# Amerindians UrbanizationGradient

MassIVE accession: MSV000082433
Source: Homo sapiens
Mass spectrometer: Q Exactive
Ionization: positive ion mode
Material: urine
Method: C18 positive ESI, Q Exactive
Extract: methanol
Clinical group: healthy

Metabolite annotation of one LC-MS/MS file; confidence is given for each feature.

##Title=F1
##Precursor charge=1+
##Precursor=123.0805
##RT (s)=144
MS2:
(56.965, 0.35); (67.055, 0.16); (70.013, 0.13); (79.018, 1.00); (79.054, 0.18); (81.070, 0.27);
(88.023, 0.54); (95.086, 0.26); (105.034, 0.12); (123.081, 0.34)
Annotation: C8H11O+; most likely C8H10O as [M+H]+. No structure assigned.
Peak assignments: 67.055: C5H7+; 79.018: C5H3O+; 79.054: C6H7+; 81.070: C6H9+; 95.086: C7H11+; 123.081: C8H11O+ precursor

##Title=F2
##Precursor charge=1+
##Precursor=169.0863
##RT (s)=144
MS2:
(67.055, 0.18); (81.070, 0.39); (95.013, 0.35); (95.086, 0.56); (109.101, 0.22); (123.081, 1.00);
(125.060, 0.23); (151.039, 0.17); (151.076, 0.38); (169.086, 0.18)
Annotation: Ion formula C9H13O3+; adduct and structure open.
Peak assignments: 67.055: C5H7+; 81.070: C6H9+; 95.013: C5H3O2+; 95.086: C7H11+; 123.081: C8H11O+; 125.060: C7H9O2+; 151.076: C9H11O2+; 169.086: C9H13O3+ precursor

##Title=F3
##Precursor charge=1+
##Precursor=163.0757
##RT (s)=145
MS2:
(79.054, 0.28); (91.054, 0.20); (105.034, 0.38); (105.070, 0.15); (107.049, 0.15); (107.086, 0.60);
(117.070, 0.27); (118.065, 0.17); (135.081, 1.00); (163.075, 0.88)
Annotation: Ion formula C10H11O2+; adduct and structure open.
Peak assignments: 79.054: C6H7+; 91.054: C7H7+; 105.034: C7H5O+; 105.070: C8H9+; 107.049: C7H7O+; 107.086: C8H11+; 117.070: C9H9+; 135.081: C9H11O+; 163.075: C10H11O2+ precursor

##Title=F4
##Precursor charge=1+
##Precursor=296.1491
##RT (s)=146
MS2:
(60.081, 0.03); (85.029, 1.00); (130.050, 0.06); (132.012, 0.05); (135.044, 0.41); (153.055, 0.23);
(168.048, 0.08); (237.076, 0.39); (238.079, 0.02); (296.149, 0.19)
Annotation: Ion formula C15H22NO5+; adduct and structure open.
Peak assignments: 85.029: C4H5O2+; 130.050: C5H8NO3+; 135.044: C8H7O2+; 153.055: C8H9O3+; 237.076: C12H13O5+; 296.149: C15H22NO5+ precursor

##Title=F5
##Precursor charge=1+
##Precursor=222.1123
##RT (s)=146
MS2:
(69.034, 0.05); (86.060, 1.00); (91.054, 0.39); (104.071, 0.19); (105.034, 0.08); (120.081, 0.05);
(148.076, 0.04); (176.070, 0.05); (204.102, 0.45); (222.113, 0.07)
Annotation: C12H16NO3+; most likely C12H15NO3 as [M+H]+. No structure assigned.
Structure candidates for C12H15NO3 [M+H]+, most likely first: 15% 4-[(2-phenylacetyl)amino]butanoic acid, O=C(O)CCCNC(=O)Cc1ccccc1; 85% other
Peak assignments: 69.034: C4H5O+; 86.060: C4H8NO+; 91.054: C7H7+; 104.071: C4H10NO2+; 105.034: C7H5O+; 120.081: C8H10N+; 148.076: C9H10NO+; 204.102: C12H14NO2+; 222.113: C12H16NO3+ precursor

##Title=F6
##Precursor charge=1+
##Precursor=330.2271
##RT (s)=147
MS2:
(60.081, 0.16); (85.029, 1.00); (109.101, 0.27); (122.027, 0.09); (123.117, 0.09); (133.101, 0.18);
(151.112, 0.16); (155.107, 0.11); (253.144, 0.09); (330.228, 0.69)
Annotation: acylcarnitine; CAR 10:1;O; C17H31NO5; [M+H]+.
Peak assignments: 60.081: C3H10N+; 85.029: C4H5O2+; 109.101: C8H13+; 123.117: C9H15+; 133.101: C10H13+; 151.112: C10H15O+; 155.107: C9H15O2+; 253.144: C14H21O4+; 330.228: C17H32NO5+ precursor

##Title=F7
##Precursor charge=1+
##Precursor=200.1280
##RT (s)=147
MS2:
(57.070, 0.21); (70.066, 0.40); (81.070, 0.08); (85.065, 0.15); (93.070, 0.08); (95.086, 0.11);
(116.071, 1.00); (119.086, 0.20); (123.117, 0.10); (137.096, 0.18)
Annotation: C10H18NO3+; most likely C10H17NO3 as [M+H]+. No structure assigned.
Structure candidates for C10H17NO3 [M+H]+, most likely first: 7% 1-(3-methylbutanoyl)pyrrolidine-2-carboxylic acid, CC(C)CC(=O)N1CCCC1C(=O)O; 4% 1-pentanoylpyrrolidine-2-carboxylic acid, CCCCC(=O)N1CCCC1C(=O)O (in silico); 89% other
Peak assignments: 57.070: C4H9+; 70.066: C4H8N+; 81.070: C6H9+; 85.065: C5H9O+; 93.070: C7H9+; 95.086: C7H11+; 116.071: C5H10NO2+; 119.086: C9H11+; 123.117: C9H15+; 137.096: C9H13O+

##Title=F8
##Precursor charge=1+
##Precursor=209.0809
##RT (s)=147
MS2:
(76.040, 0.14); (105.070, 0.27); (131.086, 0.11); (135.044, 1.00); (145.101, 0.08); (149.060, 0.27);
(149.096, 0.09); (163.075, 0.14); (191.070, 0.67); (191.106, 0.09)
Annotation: Ion formula C11H13O4+; adduct and structure open.
Peak assignments: 105.070: C8H9+; 131.086: C10H11+; 135.044: C8H7O2+; 149.060: C9H9O2+; 163.075: C10H11O2+; 191.070: C11H11O3+

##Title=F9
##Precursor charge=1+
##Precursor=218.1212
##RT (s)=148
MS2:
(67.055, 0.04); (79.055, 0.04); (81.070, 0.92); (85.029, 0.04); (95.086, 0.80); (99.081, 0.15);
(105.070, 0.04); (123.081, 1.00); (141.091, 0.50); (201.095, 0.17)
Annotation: Ion formula probably C10H20NO2S+.
Peak assignments: 81.070: C6H9+; 95.086: C7H11+; 99.081: C6H11O+; 123.081: C8H11O+; 141.091: C8H13O2+; 201.095: C10H17O2S+

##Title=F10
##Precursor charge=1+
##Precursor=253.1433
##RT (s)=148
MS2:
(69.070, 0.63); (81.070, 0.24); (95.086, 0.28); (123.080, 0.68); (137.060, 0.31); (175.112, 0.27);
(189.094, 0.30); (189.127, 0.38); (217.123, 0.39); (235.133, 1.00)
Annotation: Ion formula C14H21O4+; adduct and structure open.
Peak assignments: 69.070: C5H9+; 81.070: C6H9+; 95.086: C7H11+; 123.080: C8H11O+; 137.060: C8H9O2+; 175.112: C12H15O+; 189.127: C13H17O+; 217.123: C14H17O2+; 235.133: C14H19O3+

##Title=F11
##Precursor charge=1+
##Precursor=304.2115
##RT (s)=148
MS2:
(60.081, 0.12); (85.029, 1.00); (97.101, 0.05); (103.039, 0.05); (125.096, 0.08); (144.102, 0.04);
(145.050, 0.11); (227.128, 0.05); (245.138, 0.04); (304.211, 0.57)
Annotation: Fragments are those of a acylcarnitine. Mass fits CAR 8:0;O, C15H29NO5, as [M+H]+.
Peak assignments: 60.081: C3H10N+; 85.029: C4H5O2+; 97.101: C7H13+; 103.039: C4H7O3+; 125.096: C8H13O+; 145.050: C6H9O4+; 227.128: C12H19O4+; 245.138: C12H21O5+; 304.211: C15H30NO5+ precursor

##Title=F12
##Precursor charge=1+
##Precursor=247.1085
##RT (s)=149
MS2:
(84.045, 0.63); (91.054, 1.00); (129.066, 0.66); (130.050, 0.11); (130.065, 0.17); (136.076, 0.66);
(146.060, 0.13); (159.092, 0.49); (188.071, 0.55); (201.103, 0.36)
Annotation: Level 3: C13H14N2O3 | [M+H]+ | Antineoplaston A10 or isomer | O=C1CCC(NC(=O)Cc2ccccc2)C(=O)N1.
Peak assignments: 84.045: C4H6NO+; 91.054: C7H7+; 129.066: C5H9N2O2+; 136.076: C8H10NO+
